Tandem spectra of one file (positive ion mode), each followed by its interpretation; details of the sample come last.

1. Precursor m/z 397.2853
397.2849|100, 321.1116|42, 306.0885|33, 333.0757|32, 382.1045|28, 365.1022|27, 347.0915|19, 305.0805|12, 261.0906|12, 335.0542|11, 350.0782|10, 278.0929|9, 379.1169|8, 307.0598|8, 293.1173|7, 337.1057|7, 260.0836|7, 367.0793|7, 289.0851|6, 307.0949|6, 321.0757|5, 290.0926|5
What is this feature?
Not annotated. Elutes at 285 s.

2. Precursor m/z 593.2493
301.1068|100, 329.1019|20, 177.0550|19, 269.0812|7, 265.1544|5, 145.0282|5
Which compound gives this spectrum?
Ion C32H37N2O9+, likely [M+H]+ of C32H36N2O9; structure open. Estimated probability 0.96. Elutes at 288 s.
Structure candidates for C32H36N2O9 [M+H]+, most likely first: COc1cc(C=CC(=O)NCCCCNC(=O)C(=Cc2ccc(O)c(OC)c2)c2cc(OC)c(O)c(OC)c2)ccc1O (in silico): 20% | not listed: 80%
Assigned peaks: 145.0282 C9H5O2+ | 177.0550 C10H9O3+ | 265.1544 C14H21N2O3+ | 269.0812 C16H13O4+ | 301.1068 C17H17O5+ | 329.1019 C18H17O6+

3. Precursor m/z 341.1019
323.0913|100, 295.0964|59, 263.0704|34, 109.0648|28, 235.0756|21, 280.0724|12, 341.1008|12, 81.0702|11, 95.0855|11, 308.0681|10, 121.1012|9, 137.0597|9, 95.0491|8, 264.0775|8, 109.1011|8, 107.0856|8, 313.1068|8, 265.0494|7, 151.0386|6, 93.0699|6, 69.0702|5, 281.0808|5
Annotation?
Ion C19H17O6+, likely [M+H]+ of C19H16O6; structure open. Estimated probability 0.83. Elutes at 291 s.
Structure candidates for C19H16O6 [M+H]+, most likely first: COc1cc(-c2c(O)c(C=O)cc3ccc(O)c(OC)c23)ccc1O: 7% | COc1cc(-c2cc3cc(C=CC(=O)O)cc(OC)c3o2)ccc1O: 5% | COc1ccc(-c2cc3cc(C=CC(=O)O)cc(OC)c3o2)cc1O: 3% | not listed: 85%
Assigned peaks: 69.0702 C5H9+ | 81.0702 C6H9+ | 93.0699 C7H9+ | 95.0491 C6H7O+ | 95.0855 C7H11+ | 107.0856 C8H11+ | 109.0648 C7H9O+ | 137.0597 C8H9O2+ | 151.0386 C8H7O3+ loss of C11H10O3 | 235.0756 C16H11O2+ loss of C3H6O4 | 263.0704 C17H11O3+ loss of C2H6O3 | 265.0494 C16H9O4+ loss of C3H8O2 | 280.0724 C17H12O4+• | 281.0808 C17H13O4+ loss of C2H4O2 | 295.0964 C18H15O4+ loss of CH2O2 | 308.0681 C18H12O5+• | 313.1068 C18H17O5+ loss of CO | 323.0913 C19H15O5+ loss of H2O | 341.1008 C19H17O6+ (precursor)

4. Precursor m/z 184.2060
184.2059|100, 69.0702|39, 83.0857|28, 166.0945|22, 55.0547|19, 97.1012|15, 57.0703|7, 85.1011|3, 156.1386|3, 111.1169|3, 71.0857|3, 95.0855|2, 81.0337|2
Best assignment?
Composition C12H26N+; not identified further. Estimated probability 1.00. Elutes at 299 s.
Assigned peaks: 55.0547 C4H7+ loss of C8H19N | 57.0703 C4H9+ loss of C8H17N | 69.0702 C5H9+ loss of C7H17N | 71.0857 C5H11+ loss of C7H15N | 83.0857 C6H11+ loss of C6H15N | 85.1011 C6H13+ loss of C6H13N | 95.0855 C7H11+ loss of C5H15N | 97.1012 C7H13+ loss of C5H13N | 111.1169 C8H15+ loss of C4H11N | 184.2059 C12H26N+ (precursor)

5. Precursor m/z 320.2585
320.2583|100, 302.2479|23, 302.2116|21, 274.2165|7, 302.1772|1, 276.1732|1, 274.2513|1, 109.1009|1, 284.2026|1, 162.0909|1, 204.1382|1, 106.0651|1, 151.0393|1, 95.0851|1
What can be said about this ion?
Composition C20H34NO2+; not identified further. Estimated probability 1.00. Elutes at 300 s.
Assigned peaks: 95.0851 C7H11+ | 106.0651 C7H8N+ | 109.1009 C8H13+ | 162.0909 C10H12NO+ loss of C10H22O | 204.1382 C13H18NO+ loss of C7H16O | 274.2165 C18H28NO+ loss of C2H6O | 302.2479 C20H32NO+ loss of H2O | 320.2583 C20H34NO2+ (precursor)

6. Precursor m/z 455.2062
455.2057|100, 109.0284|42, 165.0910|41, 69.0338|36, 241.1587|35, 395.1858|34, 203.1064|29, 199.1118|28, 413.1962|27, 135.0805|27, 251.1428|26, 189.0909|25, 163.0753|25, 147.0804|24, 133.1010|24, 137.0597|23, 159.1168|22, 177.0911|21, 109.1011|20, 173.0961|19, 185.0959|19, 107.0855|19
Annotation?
Best ion formula, uncertain: C26H31O7+. Estimated probability 0.80. Elutes at 301 s.
Assigned peaks: 69.0338 C4H5O+ | 107.0855 C8H11+ | 109.0284 C6H5O2+ | 109.1011 C8H13+ | 133.1010 C10H13+ | 135.0805 C9H11O+ | 137.0597 C8H9O2+ | 147.0804 C10H11O+ | 159.1168 C12H15+ | 163.0753 C10H11O2+ | 165.0910 C10H13O2+ | 173.0961 C12H13O+ | 177.0911 C11H13O2+ | 185.0959 C13H13O+ | 189.0909 C12H13O2+ | 199.1118 C14H15O+ | 203.1064 C13H15O2+ | 241.1587 C17H21O+ | 251.1428 C18H19O+ | 395.1858 C24H27O5+ loss of C2H4O2 | 413.1962 C24H29O6+ loss of C2H2O | 455.2057 C26H31O7+ (precursor)

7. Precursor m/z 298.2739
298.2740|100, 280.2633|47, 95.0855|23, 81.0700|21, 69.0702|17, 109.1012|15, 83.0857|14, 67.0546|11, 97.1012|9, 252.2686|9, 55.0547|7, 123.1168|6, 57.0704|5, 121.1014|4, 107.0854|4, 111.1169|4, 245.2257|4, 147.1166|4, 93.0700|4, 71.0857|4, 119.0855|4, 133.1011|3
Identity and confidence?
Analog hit: FA 18:2 | [M+H]+ | delta +17.0265 | +H3N. Ion formula C18H36NO2+. Suggests ammonia added, most simply the ammonium adduct of the same compound. The link is tentative. Elutes at 301 s.
Assigned peaks: 57.0704 C4H9+ | 67.0546 C5H7+ | 69.0702 C5H9+ | 71.0857 C5H11+ | 81.0700 C6H9+ | 83.0857 C6H11+ | 93.0700 C7H9+ | 95.0855 C7H11+ | 97.1012 C7H13+ | 107.0854 C8H11+ loss of C10H25NO2 | 109.1012 C8H13+ loss of C10H23NO2 | 111.1169 C8H15+ loss of C10H21NO2 | 119.0855 C9H11+ loss of C9H25NO2 | 123.1168 C9H15+ loss of C9H21NO2 | 133.1011 C10H13+ loss of C8H23NO2 | 147.1166 C11H15+ loss of C7H21NO2 | 245.2257 C18H29+ loss of 2 H2O + NH3 | 280.2633 C18H34NO+ loss of H2O | 298.2740 C18H36NO2+ (precursor)

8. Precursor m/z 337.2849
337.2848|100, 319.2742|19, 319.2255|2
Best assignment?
Composition C20H37N2O2+; not identified further. Estimated probability 0.99. Elutes at 309 s.
Assigned peaks: 319.2742 C20H35N2O+ loss of H2O | 337.2848 C20H37N2O2+ (precursor)

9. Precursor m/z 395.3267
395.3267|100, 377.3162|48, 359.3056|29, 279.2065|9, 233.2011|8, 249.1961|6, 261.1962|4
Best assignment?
Ion C23H43N2O3+, likely [M+H]+ of C23H42N2O3; structure open. Estimated probability 0.94. Elutes at 311 s.
Assigned peaks: 233.2011 C15H25N2+ loss of C8H18O3 | 249.1961 C15H25N2O+ loss of C8H18O2 | 279.2065 C16H27N2O2+ loss of C7H16O | 359.3056 C23H39N2O+ loss of 2 H2O | 377.3162 C23H41N2O2+ loss of H2O | 395.3267 C23H43N2O3+ (precursor)

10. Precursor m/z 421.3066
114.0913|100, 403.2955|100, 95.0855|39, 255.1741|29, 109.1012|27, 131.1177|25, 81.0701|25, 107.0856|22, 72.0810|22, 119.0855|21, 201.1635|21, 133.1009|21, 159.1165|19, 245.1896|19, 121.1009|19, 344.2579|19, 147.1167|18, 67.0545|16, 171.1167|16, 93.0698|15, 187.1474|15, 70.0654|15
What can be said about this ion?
Best ion formula, uncertain: C24H41N2O4+. Estimated probability 0.59. Elutes at 314 s.
Assigned peaks: 67.0545 C5H7+ | 70.0654 C4H8N+ | 72.0810 C4H10N+ | 81.0701 C6H9+ | 93.0698 C7H9+ | 95.0855 C7H11+ | 107.0856 C8H11+ | 109.1012 C8H13+ | 114.0913 C6H12NO+ | 119.0855 C9H11+ | 131.1177 C6H15N2O+ | 133.1009 C10H13+ | 147.1167 C11H15+ | 159.1165 C12H15+ | 171.1167 C13H15+ | 187.1474 C14H19+ | 201.1635 C15H21+ | 245.1896 C17H25O+ loss of C7H16N2O3 | 344.2579 C22H34NO2+ loss of C2H7NO2 | 403.2955 C24H39N2O3+ loss of H2O

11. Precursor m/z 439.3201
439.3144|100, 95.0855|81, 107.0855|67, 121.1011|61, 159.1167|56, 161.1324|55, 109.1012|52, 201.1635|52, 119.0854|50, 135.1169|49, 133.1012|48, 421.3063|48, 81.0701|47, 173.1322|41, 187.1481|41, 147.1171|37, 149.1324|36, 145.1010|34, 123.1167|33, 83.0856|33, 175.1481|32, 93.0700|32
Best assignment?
No confident match or formula. Elutes at 315 s.

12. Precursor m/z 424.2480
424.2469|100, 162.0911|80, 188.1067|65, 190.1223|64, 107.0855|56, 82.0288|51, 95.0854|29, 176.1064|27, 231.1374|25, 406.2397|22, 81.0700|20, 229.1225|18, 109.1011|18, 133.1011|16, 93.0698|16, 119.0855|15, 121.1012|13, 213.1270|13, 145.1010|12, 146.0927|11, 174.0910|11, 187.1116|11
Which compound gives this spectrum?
Best ion formula, uncertain: C26H34NO4+. Estimated probability 0.80. Elutes at 317 s.
Assigned peaks: 81.0700 C6H9+ | 82.0288 C4H4NO+ | 93.0698 C7H9+ | 95.0854 C7H11+ | 107.0855 C8H11+ | 109.1011 C8H13+ | 119.0855 C9H11+ | 133.1011 C10H13+ | 145.1010 C11H13+ | 162.0911 C10H12NO+ | 174.0910 C11H12NO+ | 176.1064 C11H14NO+ | 187.1116 C13H15O+ | 188.1067 C12H14NO+ | 190.1223 C12H16NO+ | 213.1270 C15H17O+ | 229.1225 C15H17O2+ loss of C11H17NO2 | 231.1374 C15H19O2+ loss of C11H15NO2 | 424.2469 C26H34NO4+ (precursor)

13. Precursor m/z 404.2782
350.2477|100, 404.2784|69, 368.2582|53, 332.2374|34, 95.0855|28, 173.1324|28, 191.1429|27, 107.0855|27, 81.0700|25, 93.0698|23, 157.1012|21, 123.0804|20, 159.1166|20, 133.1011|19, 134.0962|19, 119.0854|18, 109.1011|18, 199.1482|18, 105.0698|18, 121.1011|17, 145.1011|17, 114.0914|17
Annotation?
Ion C24H38NO4+, likely [M+H]+ of C24H37NO4; structure open. Estimated probability 0.72. Elutes at 317 s.
Assigned peaks: 81.0700 C6H9+ | 93.0698 C7H9+ | 95.0855 C7H11+ | 105.0698 C8H9+ | 107.0855 C8H11+ | 109.1011 C8H13+ | 114.0914 C6H12NO+ | 119.0854 C9H11+ | 123.0804 C8H11O+ | 133.1011 C10H13+ | 134.0962 C9H12N+ | 145.1011 C11H13+ | 157.1012 C12H13+ | 159.1166 C12H15+ | 173.1324 C13H17+ | 191.1429 C13H19O+ | 199.1482 C15H19+ | 332.2374 C24H30N+ loss of H8O4 | 350.2477 C24H32NO+ loss of 3 H2O | 368.2582 C24H34NO2+ loss of 2 H2O | 404.2784 C24H38NO4+ (precursor)

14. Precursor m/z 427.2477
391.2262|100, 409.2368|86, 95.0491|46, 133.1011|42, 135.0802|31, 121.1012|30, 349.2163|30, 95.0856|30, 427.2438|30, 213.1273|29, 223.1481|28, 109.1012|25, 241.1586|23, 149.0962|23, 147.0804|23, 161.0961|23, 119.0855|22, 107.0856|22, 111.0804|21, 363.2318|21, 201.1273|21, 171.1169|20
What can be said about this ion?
Composition C26H35O5+; not identified further. Estimated probability 1.00. Elutes at 319 s.
Assigned peaks: 95.0491 C6H7O+ | 95.0856 C7H11+ | 107.0856 C8H11+ | 109.1012 C8H13+ | 111.0804 C7H11O+ | 119.0855 C9H11+ | 133.1011 C10H13+ | 135.0802 C9H11O+ | 147.0804 C10H11O+ | 149.0962 C10H13O+ | 161.0961 C11H13O+ | 171.1169 C13H15+ | 201.1273 C14H17O+ | 213.1273 C15H17O+ | 223.1481 C17H19+ | 241.1586 C17H21O+ loss of C9H14O4 | 349.2163 C24H29O2+ loss of C2H6O3 | 363.2318 C25H31O2+ loss of CH2O2 + H2O | 391.2262 C26H31O3+ loss of 2 H2O | 409.2368 C26H33O4+ loss of H2O | 427.2438 C26H35O5+ (precursor)

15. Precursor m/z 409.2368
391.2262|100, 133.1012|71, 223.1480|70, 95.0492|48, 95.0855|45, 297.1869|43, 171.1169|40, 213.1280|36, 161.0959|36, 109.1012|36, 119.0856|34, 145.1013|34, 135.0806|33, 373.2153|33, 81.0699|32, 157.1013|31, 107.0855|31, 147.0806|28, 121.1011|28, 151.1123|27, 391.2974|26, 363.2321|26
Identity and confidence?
Composition C26H33O4+; not identified further. Estimated probability 0.99. Elutes at 320 s.
Assigned peaks: 81.0699 C6H9+ | 95.0492 C6H7O+ | 95.0855 C7H11+ | 107.0855 C8H11+ | 109.1012 C8H13+ | 119.0856 C9H11+ | 133.1012 C10H13+ | 135.0806 C9H11O+ | 145.1013 C11H13+ | 147.0806 C10H11O+ | 151.1123 C10H15O+ | 157.1013 C12H13+ | 161.0959 C11H13O+ | 171.1169 C13H15+ | 213.1280 C15H17O+ loss of C11H16O3 | 223.1480 C17H19+ loss of C9H14O4 | 363.2321 C25H31O2+ loss of CH2O2 | 373.2153 C26H29O2+ loss of 2 H2O | 391.2262 C26H31O3+ loss of H2O

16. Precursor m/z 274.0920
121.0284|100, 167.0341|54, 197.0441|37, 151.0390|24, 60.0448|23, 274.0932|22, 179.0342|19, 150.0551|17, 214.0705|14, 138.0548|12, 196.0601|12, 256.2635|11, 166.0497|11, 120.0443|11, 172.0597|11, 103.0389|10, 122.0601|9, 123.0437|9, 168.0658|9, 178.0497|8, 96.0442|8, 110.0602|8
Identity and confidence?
Composition C11H16NO7+; not identified further. Estimated probability 1.00. Elutes at 323 s.
Assigned peaks: 60.0448 C2H6NO+ | 96.0442 C5H6NO+ loss of C6H10O6 | 103.0389 C4H7O3+ loss of C7H9NO4 | 110.0602 C6H8NO+ loss of C5H8O6 | 120.0443 C7H6NO+ loss of C4H10O6 | 121.0284 C7H5O2+ loss of C4H11NO5 | 122.0601 C7H8NO+ loss of C4H8O6 | 123.0437 C7H7O2+ loss of C4H9NO5 | 138.0548 C7H8NO2+ loss of C4H8O5 | 150.0551 C8H8NO2+ loss of C3H8O5 | 151.0390 C8H7O3+ loss of C3H9NO4 | 166.0497 C8H8NO3+ loss of C3H8O4 | 167.0341 C8H7O4+ loss of C3H9NO3 | 168.0658 C8H10NO3+ loss of C3H6O4 | 172.0597 C7H10NO4+ loss of C4H6O3 | 178.0497 C9H8NO3+ loss of C2H8O4 | 179.0342 C9H7O4+ loss of C2H9NO3 | 196.0601 C9H10NO4+ loss of C2H6O3 | 197.0441 C9H9O5+ loss of C2H7NO2 | 214.0705 C9H12NO5+ loss of C2H4O2 | 274.0932 C11H16NO7+ (precursor)

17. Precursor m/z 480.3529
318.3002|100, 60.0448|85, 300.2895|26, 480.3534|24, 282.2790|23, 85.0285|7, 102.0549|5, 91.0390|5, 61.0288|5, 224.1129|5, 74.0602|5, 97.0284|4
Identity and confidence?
Composition C24H50NO8+; not identified further. Estimated probability 1.00. Elutes at 323 s.
Assigned peaks: 60.0448 C2H6NO+ | 61.0288 C2H5O2+ | 74.0602 C3H8NO+ | 85.0285 C4H5O2+ | 91.0390 C3H7O3+ | 97.0284 C5H5O2+ | 102.0549 C4H8NO2+ | 224.1129 C8H18NO6+ | 282.2790 C18H36NO+ loss of C6H14O7 | 300.2895 C18H38NO2+ loss of C6H12O6 | 318.3002 C18H40NO3+ loss of C6H10O5 | 480.3534 C24H50NO8+ (precursor)

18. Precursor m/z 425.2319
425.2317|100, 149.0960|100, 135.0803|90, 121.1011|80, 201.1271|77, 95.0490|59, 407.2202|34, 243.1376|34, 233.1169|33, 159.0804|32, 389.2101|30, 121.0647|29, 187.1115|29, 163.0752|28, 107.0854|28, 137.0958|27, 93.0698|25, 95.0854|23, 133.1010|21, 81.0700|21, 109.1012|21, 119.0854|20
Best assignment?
Composition C26H33O5+; not identified further. Estimated probability 0.99. Elutes at 325 s.
Assigned peaks: 81.0700 C6H9+ | 93.0698 C7H9+ | 95.0490 C6H7O+ | 95.0854 C7H11+ | 107.0854 C8H11+ | 109.1012 C8H13+ | 119.0854 C9H11+ | 121.0647 C8H9O+ | 133.1010 C10H13+ | 135.0803 C9H11O+ | 137.0958 C9H13O+ | 149.0960 C10H13O+ | 159.0804 C11H11O+ | 163.0752 C10H11O2+ | 187.1115 C13H15O+ | 201.1271 C14H17O+ | 233.1169 C14H17O3+ loss of C12H16O2 | 243.1376 C16H19O2+ loss of C10H14O3 | 389.2101 C26H29O3+ loss of 2 H2O | 407.2202 C26H31O4+ loss of H2O | 425.2317 C26H33O5+ (precursor)

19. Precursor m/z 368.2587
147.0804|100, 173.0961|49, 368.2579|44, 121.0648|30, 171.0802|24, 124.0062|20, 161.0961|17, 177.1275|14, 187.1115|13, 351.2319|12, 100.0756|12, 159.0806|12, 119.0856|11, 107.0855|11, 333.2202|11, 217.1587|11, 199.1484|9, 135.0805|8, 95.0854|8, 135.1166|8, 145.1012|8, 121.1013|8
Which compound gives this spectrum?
Composition C24H34NO2+; not identified further. Class: Steroids and steroid derivatives. Estimated probability 0.91. Elutes at 325 s.
Assigned peaks: 95.0854 C7H11+ | 100.0756 C5H10NO+ | 107.0855 C8H11+ | 119.0856 C9H11+ | 121.0648 C8H9O+ | 135.0805 C9H11O+ | 135.1166 C10H15+ | 145.1012 C11H13+ | 147.0804 C10H11O+ | 159.0806 C11H11O+ | 161.0961 C11H13O+ | 171.0802 C12H11O+ loss of C12H23NO | 173.0961 C12H13O+ loss of C12H21NO | 177.1275 C12H17O+ loss of C12H17NO | 187.1115 C13H15O+ loss of C11H19NO | 199.1484 C15H19+ loss of C9H15NO2 | 217.1587 C15H21O+ loss of C9H13NO | 333.2202 C24H29O+ loss of H2O + NH3 | 351.2319 C24H31O2+ loss of NH3 | 368.2579 C24H34NO2+ (precursor)

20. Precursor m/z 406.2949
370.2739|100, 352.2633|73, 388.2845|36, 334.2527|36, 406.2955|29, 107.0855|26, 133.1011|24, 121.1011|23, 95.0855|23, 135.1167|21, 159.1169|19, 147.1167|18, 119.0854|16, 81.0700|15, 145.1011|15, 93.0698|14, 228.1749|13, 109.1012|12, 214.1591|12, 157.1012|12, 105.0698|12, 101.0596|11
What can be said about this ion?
Level 3: related to the [M+H]+ ion of a known compound, CC(CCC(=O)O)C1CCC2C3C(=O)C(O)C4CC(O)CCC4(C)C3CCC12C, with +HN -O (-0.9840 Da). Formula C24H39NO4, [M+H]+. Reads as O replaced by NH (such as acid to amide). The link is tentative. Elutes at 329 s.
Assigned peaks: 81.0700 C6H9+ | 93.0698 C7H9+ | 95.0855 C7H11+ | 105.0698 C8H9+ | 107.0855 C8H11+ | 109.1012 C8H13+ | 119.0854 C9H11+ | 133.1011 C10H13+ | 135.1167 C10H15+ | 145.1011 C11H13+ | 147.1167 C11H15+ | 157.1012 C12H13+ | 159.1169 C12H15+ | 214.1591 C15H20N+ loss of C9H20O4 | 228.1749 C16H22N+ loss of C8H18O4 | 334.2527 C24H32N+ loss of H8O4 | 352.2633 C24H34NO+ loss of 3 H2O | 370.2739 C24H36NO2+ loss of 2 H2O | 388.2845 C24H38NO3+ loss of H2O | 406.2955 C24H40NO4+ (precursor)

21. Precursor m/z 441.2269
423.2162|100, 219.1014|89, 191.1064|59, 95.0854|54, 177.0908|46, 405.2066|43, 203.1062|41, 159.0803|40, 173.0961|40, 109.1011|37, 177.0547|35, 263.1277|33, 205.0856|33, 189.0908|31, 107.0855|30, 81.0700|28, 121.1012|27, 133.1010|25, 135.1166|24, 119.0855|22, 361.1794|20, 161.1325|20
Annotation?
Best ion formula, uncertain: C26H33O6+. Estimated probability 0.84. Elutes at 330 s.
Assigned peaks: 81.0700 C6H9+ | 95.0854 C7H11+ | 107.0855 C8H11+ | 109.1011 C8H13+ | 119.0855 C9H11+ | 133.1010 C10H13+ | 135.1166 C10H15+ | 159.0803 C11H11O+ | 161.1325 C12H17+ | 173.0961 C12H13O+ | 177.0547 C10H9O3+ | 177.0908 C11H13O2+ | 189.0908 C12H13O2+ | 191.1064 C12H15O2+ | 203.1062 C13H15O2+ | 205.0856 C12H13O3+ | 219.1014 C13H15O3+ | 263.1277 C15H19O4+ loss of C11H14O2 | 361.1794 C24H25O3+ loss of C2H8O3 | 405.2066 C26H29O4+ loss of 2 H2O | 423.2162 C26H31O5+ loss of H2O

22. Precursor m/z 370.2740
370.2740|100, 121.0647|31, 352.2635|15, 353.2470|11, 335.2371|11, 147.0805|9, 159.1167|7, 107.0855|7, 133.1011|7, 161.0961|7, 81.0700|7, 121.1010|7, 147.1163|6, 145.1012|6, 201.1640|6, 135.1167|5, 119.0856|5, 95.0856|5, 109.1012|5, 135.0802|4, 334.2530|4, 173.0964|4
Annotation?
Composition C24H36NO2+; not identified further. May be an in-source fragment. Estimated probability 0.98. Elutes at 331 s.
Assigned peaks: 81.0700 C6H9+ | 95.0856 C7H11+ | 107.0855 C8H11+ | 109.1012 C8H13+ | 119.0856 C9H11+ | 121.0647 C8H9O+ | 133.1011 C10H13+ | 135.0802 C9H11O+ | 135.1167 C10H15+ | 145.1012 C11H13+ | 147.0805 C10H11O+ | 147.1163 C11H15+ | 159.1167 C12H15+ | 161.0961 C11H13O+ | 173.0964 C12H13O+ loss of C12H23NO | 201.1640 C15H21+ loss of C9H15NO2 | 334.2530 C24H32N+ loss of 2 H2O | 335.2371 C24H31O+ loss of H2O + NH3 | 352.2635 C24H34NO+ loss of H2O | 353.2470 C24H33O2+ loss of NH3 | 370.2740 C24H36NO2+ (precursor)

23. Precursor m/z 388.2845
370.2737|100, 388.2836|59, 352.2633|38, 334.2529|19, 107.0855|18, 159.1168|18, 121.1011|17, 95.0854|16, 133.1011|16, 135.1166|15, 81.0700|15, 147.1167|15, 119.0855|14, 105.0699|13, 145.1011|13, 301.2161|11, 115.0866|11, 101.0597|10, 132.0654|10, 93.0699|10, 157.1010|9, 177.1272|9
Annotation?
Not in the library, but it fragments like 9-acetyl-17-hydroxy-10,14-dimethyl-20-oxahexacyclo[11.9.0.0<2,10>.0<4,9>.0<14, 19>.0<19,21>]docosane (CC(=O)C12CCCCC1CC1C3CC4OC45CC(O)CCC5(C)C3CCC12C) offset by +0.9952 = +N -CH. Ion C24H38NO3+, neutral C24H37NO3. The formula is firmer than the structure. Co-elutes with scan 20, which gives this ion as a fragment: possibly formed in the source. Elutes at 332 s.
Assigned peaks: 81.0700 C6H9+ | 93.0699 C7H9+ | 95.0854 C7H11+ | 105.0699 C8H9+ | 107.0855 C8H11+ | 119.0855 C9H11+ | 133.1011 C10H13+ | 135.1166 C10H15+ | 145.1011 C11H13+ | 147.1167 C11H15+ | 157.1010 C12H13+ | 159.1168 C12H15+ | 177.1272 C12H17O+ | 334.2529 C24H32N+ loss of 3 H2O | 352.2633 C24H34NO+ loss of 2 H2O | 370.2737 C24H36NO2+ loss of H2O | 388.2836 C24H38NO3+ (precursor)

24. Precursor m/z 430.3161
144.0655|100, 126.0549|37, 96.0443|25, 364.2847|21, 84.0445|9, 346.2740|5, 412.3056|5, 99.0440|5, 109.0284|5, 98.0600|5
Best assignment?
Composition C23H44NO6+; not identified further. Estimated probability 1.00. Elutes at 333 s.
Assigned peaks: 84.0445 C4H6NO+ | 96.0443 C5H6NO+ | 98.0600 C5H8NO+ | 99.0440 C5H7O2+ | 109.0284 C6H5O2+ | 126.0549 C6H8NO2+ | 144.0655 C6H10NO3+ | 346.2740 C22H36NO2+ loss of CH8O4 | 364.2847 C22H38NO3+ loss of CH6O3 | 412.3056 C23H42NO5+ loss of H2O

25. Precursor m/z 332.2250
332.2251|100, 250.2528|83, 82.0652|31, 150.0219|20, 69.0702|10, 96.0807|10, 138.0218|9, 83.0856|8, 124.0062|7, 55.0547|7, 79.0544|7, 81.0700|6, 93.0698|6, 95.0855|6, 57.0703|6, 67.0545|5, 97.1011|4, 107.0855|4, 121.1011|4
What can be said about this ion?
Composition C17H34NO3S+; not identified further. Estimated probability 0.96. Elutes at 335 s.
Assigned peaks: 55.0547 C4H7+ | 57.0703 C4H9+ | 67.0545 C5H7+ | 69.0702 C5H9+ | 79.0544 C6H7+ | 81.0700 C6H9+ | 82.0652 C5H8N+ | 83.0856 C6H11+ | 93.0698 C7H9+ | 95.0855 C7H11+ | 96.0807 C6H10N+ | 97.1011 C7H13+ | 107.0855 C8H11+ | 124.0062 C2H6NO3S+ | 138.0218 C3H8NO3S+ loss of C14H26 | 150.0219 C4H8NO3S+ loss of C13H26 | 250.2528 C17H32N+ loss of H2O3S | 332.2251 C17H34NO3S+ (precursor)

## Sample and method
Source given for the study: environmental samples
Acquired on: Q Exactive
Method: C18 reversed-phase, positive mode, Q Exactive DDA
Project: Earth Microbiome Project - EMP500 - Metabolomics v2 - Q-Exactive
